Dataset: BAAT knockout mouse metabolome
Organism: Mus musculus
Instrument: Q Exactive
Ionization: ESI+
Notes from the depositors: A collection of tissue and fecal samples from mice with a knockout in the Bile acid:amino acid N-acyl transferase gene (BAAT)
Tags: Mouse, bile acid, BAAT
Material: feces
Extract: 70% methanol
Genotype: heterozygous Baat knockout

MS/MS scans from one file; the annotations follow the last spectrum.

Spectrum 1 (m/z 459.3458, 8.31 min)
165.0909(999) C10H13O2+,
69.0698(186) C5H9+,
441.3378(185),
149.0958(169) C10H13O+,
55.0545(152) C4H7+,
95.0852(152) C7H11+,
205.1219(136) C13H17O2+,
81.0697(107) C6H9+,
177.0905(100) C11H13O2+,
109.1009(99) C8H13+
Spectrum 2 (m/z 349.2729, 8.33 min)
349.2731(999) C22H37O3+ (precursor),
179.1428(693) C12H19O+,
123.0803(478) C8H11O+,
109.0646(170) C7H9O+,
293.2112(103) C18H29O3+ (C4H8 lost),
69.0698(91) C5H9+,
81.0697(85) C6H9+,
95.0854(76) C7H11+,
135.0804(68) C9H11O+,
55.0544(64) C4H7+
Spectrum 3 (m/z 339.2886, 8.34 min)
339.2886(999) C21H39O3+ (precursor),
69.0699(495) C5H9+,
95.0854(488) C7H11+,
81.0697(475) C6H9+,
55.0544(417) C4H7+,
83.0854(405) C6H11+,
67.0542(403) C5H7+,
109.1011(300) C8H13+,
57.0337(236) C3H5O+,
121.1010(210) C9H13+
Spectrum 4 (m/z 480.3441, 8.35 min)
480.3438(999) C24H51NO6P+ (precursor),
104.1068(812) C5H14NO+,
86.0962(660) C5H12N+,
124.9998(443) C2H6O4P+,
184.0728(274) C5H15NO4P+,
60.0809(149) C3H10N+,
181.0252(93) C5H10O5P+,
71.0728(90),
339.2878(84) C21H39O3+,
98.9839(76) H4O4P+
Spectrum 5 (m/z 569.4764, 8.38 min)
69.0698(999) C5H9+,
95.0854(781) C7H11+,
81.0697(771) C6H9+,
97.1011(696) C7H13+,
83.0854(685) C6H11+,
55.0544(604) C4H7+,
253.2155(559) C16H29O2+,
67.0542(517) C5H7+,
235.2050(435) C16H27O+,
109.1010(418) C8H13+
Spectrum 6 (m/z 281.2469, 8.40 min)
281.2468(999) C18H33O2+ (precursor),
81.0698(952) C6H9+,
69.0699(924) C5H9+,
95.0854(866) C7H11+,
83.0853(726) C6H11+,
55.0544(684) C4H7+,
67.0542(542) C5H7+,
97.1011(506) C7H13+,
109.1011(395) C8H13+,
263.2353(360)
Spectrum 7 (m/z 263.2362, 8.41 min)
263.2365(999) C18H31O+ (precursor),
81.0698(614) C6H9+,
95.0854(594) C7H11+,
67.0543(531) C5H7+,
245.2262(290) C18H29+ (H2O lost),
93.0699(283) C7H9+,
109.1012(277) C8H13+,
121.1012(233) C9H13+,
79.0542(206) C6H7+,
107.0855(167) C8H11+
Spectrum 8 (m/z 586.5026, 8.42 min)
253.2155(999) C16H29O2+,
97.1010(866) C7H13+,
69.0699(779) C5H9+,
281.2472(773) C18H33O2+,
81.0697(750) C6H9+,
95.0854(726) C7H11+,
83.0853(603) C6H11+,
55.0544(509) C4H7+,
235.2050(494) C16H27O+,
67.0543(449) C5H7+
Spectrum 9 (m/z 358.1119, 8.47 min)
179.0336(999) C9H7O4+,
151.0388(710) C8H7O3+,
150.0547(385) C8H8NO2+,
178.0493(375) C9H8NO3+,
182.0444(341) C8H8NO4+,
95.0854(316) C7H11+,
136.0392(293) C7H6NO2+,
75.0438(288) C3H7O2+,
238.0714(285) C11H12NO5+,
196.0604(278) C9H10NO4+
Spectrum 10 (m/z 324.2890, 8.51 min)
62.0601(999) C2H8NO+,
324.2889(201) C20H38NO2+ (precursor),
67.0542(158) C5H7+,
81.0697(147) C6H9+,
95.0853(109) C7H11+,
264.2676(66) C18H34N+ (C2H4O2 lost),
69.0698(62) C5H9+,
55.0545(50) C4H7+,
109.1011(48) C8H13+,
79.0540(43) C6H7+
Spectrum 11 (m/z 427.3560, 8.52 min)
165.0908(999) C10H13O2+,
69.0698(340) C5H9+,
427.3563(155) C29H47O2+ (precursor),
149.0959(119) C10H13O+,
83.0854(114) C6H11+,
205.1219(100) C13H17O2+,
55.0544(97) C4H7+,
81.0698(85) C6H9+,
191.1061(82) C12H15O2+,
163.1115(80) C11H15O+
Spectrum 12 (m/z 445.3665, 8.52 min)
165.0908(999) C10H13O2+,
69.0698(448) C5H9+,
427.3567(323) C29H47O2+ (H2O lost),
83.0855(211) C6H11+,
149.0961(173) C10H13O+,
55.0544(168) C4H7+,
81.0696(139) C6H9+,
57.0700(133) C4H9+,
95.0854(130) C7H11+,
97.1010(129) C7H13+
Spectrum 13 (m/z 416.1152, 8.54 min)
398.1046(999) C15H21NNaO10+ (H2O lost),
416.1151(753) C15H23NNaO11+ (precursor),
119.0854(405) C9H11+,
295.0775(128) C12H16NaO7+,
354.1122(113),
310.0882(96) C12H17NNaO7+,
395.8396(88),
338.0840(81) C13H17NNaO8+ (C2H6O3 lost),
356.1001(71),
71.0857(70) C5H11+
Spectrum 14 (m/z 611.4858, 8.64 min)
81.0698(999) C6H9+,
67.0542(973) C5H7+,
95.0854(792) C7H11+,
277.2158(786) C18H29O2+,
93.0698(714) C7H9+,
121.1010(630) C9H13+,
107.0854(550) C8H11+,
135.1166(541) C10H15+,
79.0541(506) C6H7+,
295.2262(435) C18H31O3+
Spectrum 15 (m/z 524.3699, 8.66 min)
104.1068(999) C5H14NO+,
184.0731(985) C5H15NO4P+,
86.0963(638) C5H12N+,
524.3698(356) C26H55NO7P+ (precursor),
124.9996(327) C2H6O4P+,
60.0809(217) C3H10N+,
506.3564(101),
71.0729(81),
57.0700(51) C4H9+,
98.9841(48) H4O4P+
Spectrum 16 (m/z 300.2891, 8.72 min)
62.0601(999) C2H8NO+,
300.2896(257) C18H38NO2+ (precursor),
57.0700(122) C4H9+,
283.2621(116) C18H35O2+ (NH3 lost),
71.0854(85) C5H11+,
81.0696(50) C6H9+,
85.1009(34) C6H13+,
95.0855(32) C7H11+,
96.1009(29),
83.0856(29) C6H11+
Spectrum 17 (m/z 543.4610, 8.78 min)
69.0698(999) C5H9+,
81.0698(903) C6H9+,
253.2160(846) C16H29O2+,
97.1010(819) C7H13+,
255.2315(818) C16H31O2+,
95.0853(771) C7H11+,
235.2055(719) C16H27O+,
55.0544(634) C4H7+,
83.0854(600) C6H11+,
121.1012(548) C9H13+
Spectrum 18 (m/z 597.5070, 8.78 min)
281.2469(999) C18H33O2+,
69.0698(834) C5H9+,
83.0853(771) C6H11+,
263.2364(752) C18H31O+,
97.1011(727) C7H13+,
81.0697(652) C6H9+,
95.0854(632) C7H11+,
55.0544(537) C4H7+,
245.2258(409) C18H29+,
67.0542(364) C5H7+
Spectrum 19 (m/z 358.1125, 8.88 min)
179.0336(999) C9H7O4+,
151.0389(569) C8H7O3+,
182.0444(445) C8H8NO4+,
238.0706(342) C11H12NO5+,
178.0499(333) C9H8NO3+,
136.0391(273) C7H6NO2+,
196.0603(245) C9H10NO4+,
150.0548(233) C8H8NO2+,
358.1133(232) C15H20NO9+ (precursor),
122.0602(206) C7H8NO+
Spectrum 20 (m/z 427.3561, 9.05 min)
165.0907(999) C10H13O2+,
69.0698(420) C5H9+,
427.3550(179) C29H47O2+ (precursor),
83.0853(131) C6H11+,
149.0958(116) C10H13O+,
55.0544(103) C4H7+,
177.0907(97) C11H13O2+,
57.0701(86) C4H9+,
176.1702(74),
81.0697(68) C6H9+
Spectrum 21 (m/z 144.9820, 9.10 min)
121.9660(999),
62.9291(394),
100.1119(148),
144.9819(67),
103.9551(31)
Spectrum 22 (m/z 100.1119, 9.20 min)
83.0854(999) C6H11+ (NH3 lost),
55.0544(559) C4H7+ (C2H7N lost),
100.1119(534) C6H14N+ (precursor),
72.0807(59) C4H10N+ (C2H4 lost),
58.0289(31)
Spectrum 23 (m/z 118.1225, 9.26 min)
118.1224(999) C6H16NO+ (precursor),
100.1119(463) C6H14N+ (H2O lost),
72.0806(217) C4H10N+ (C2H6O lost),
58.0652(60) C3H8N+ (C3H8O lost),
74.0963(58) C4H12N+ (C2H4O lost),
59.0730(41),
55.0544(35) C4H7+ (C2H9NO lost),
91.0685(28),
73.0644(19) C4H9O+ (C2H7N lost),
111.1462(14)
Spectrum 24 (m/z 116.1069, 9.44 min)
98.0963(999) C6H12N+ (H2O lost),
116.1070(495) C6H14NO+ (precursor),
70.0651(164) C4H8N+ (C2H6O lost),
81.0698(125) C6H9+ (H2O + NH3 lost),
74.0964(95) C4H12N+ (C2H2O lost),
71.0855(62) C5H11+ (CH3NO lost),
75.0995(47),
98.0710(40),
79.0542(35),
56.0496(30)
Spectrum 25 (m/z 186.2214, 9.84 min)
186.2213(999) C12H28N+ (precursor),
130.1592(176) C8H20N+ (C4H8 lost),
57.0700(116) C4H9+,
74.0960(60) C4H12N+,
129.1180(25),
110.0547(24),
128.1425(23) C8H18N+ (C4H10 lost),
92.0332(21),
67.8928(20),
83.0672(19)

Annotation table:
1 (459.3458): Ion formula C29H47O4+; adduct and structure open. Class: Prenol lipids.
2 (349.2729): Ion formula C22H37O3+; adduct and structure open.
3 (339.2886): C21H39O3+; most likely C21H40O4 as [M+H-H2O]+. No structure assigned.
4 (480.3441): Ion formula C24H51NO6P+; adduct and structure open.
5 (569.4764): Tentative composition C34H65O6+.
6 (281.2469): Ion formula C18H33O2+; adduct and structure open.
7 (263.2362): Ion formula C18H31O+; adduct and structure open. Class: Fatty Acyls.
8 (586.5026): Tentative composition C34H68NO6+.
9 (358.1119): Ion formula C15H20NO9+; adduct and structure open.
10 (324.2890): [M+H]+ of NAE 18:2, C20H37NO2.
11 (427.3560): Ion formula C29H47O2+; adduct and structure open. Class: Prenol lipids.
12 (445.3665): Ion formula C29H49O3+; adduct and structure open. Class: Prenol lipids.
13 (416.1152): C15H23NNaO11+; most likely C15H23NO11 as [M+Na]+. No structure assigned. Another ion of the same compound would help confirm this.
14 (611.4858): Tentative composition C36H67O7+.
Candidates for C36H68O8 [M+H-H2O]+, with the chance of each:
  CCCCCC=CCC(O)C(O)CCCCCCCC(=O)OC(CCCCCCCC(=O)O)C(O)CCCCCCCCO (in silico) 0.07
  CCCCCC=CCC(O)C(O)CCCCCCCC(=O)OC(CCCCCCCC(=O)O)C(O)CC(O)CCCCCC (in silico) 0.06
  something else 0.87
15 (524.3699): [M+H]+ of LPC 18:0, C26H54NO7P (rule-based lipid annotation).
16 (300.2891): [M+H]+, C18H37NO2, C(CCCCCCCCCC)CCCCC(=O)NCCO, Palmitoylethanolamide [level 2] Chain isomers are possible.
17 (543.4610): Formula C32H62O6 ([M+H]+), rings plus double bonds: 2. No structure assigned.
18 (597.5070): Ion formula C36H69O6+; adduct and structure open. Class: Fatty Acyls.
19 (358.1125): Ion formula C15H20NO9+; adduct and structure open.
20 (427.3561): Ion formula C29H47O2+; adduct and structure open. Class: Prenol lipids.
21 (144.9820): Unknown.
22 (100.1119): Ion formula C6H14N+; adduct and structure open.
23 (118.1225): C6H16NO+; most likely C6H15NO as [M+H]+. No structure assigned.
Candidates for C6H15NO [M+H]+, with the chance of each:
  N,N-Diethylethanolamine, CCN(CC)CCO 0.37
  3-(ethylamino)butan-2-ol, CCNC(C)C(C)O 0.07
  something else 0.56
24 (116.1069): Ion formula C6H14NO+; adduct and structure open.
25 (186.2214): Ion formula C12H28N+; adduct and structure open.
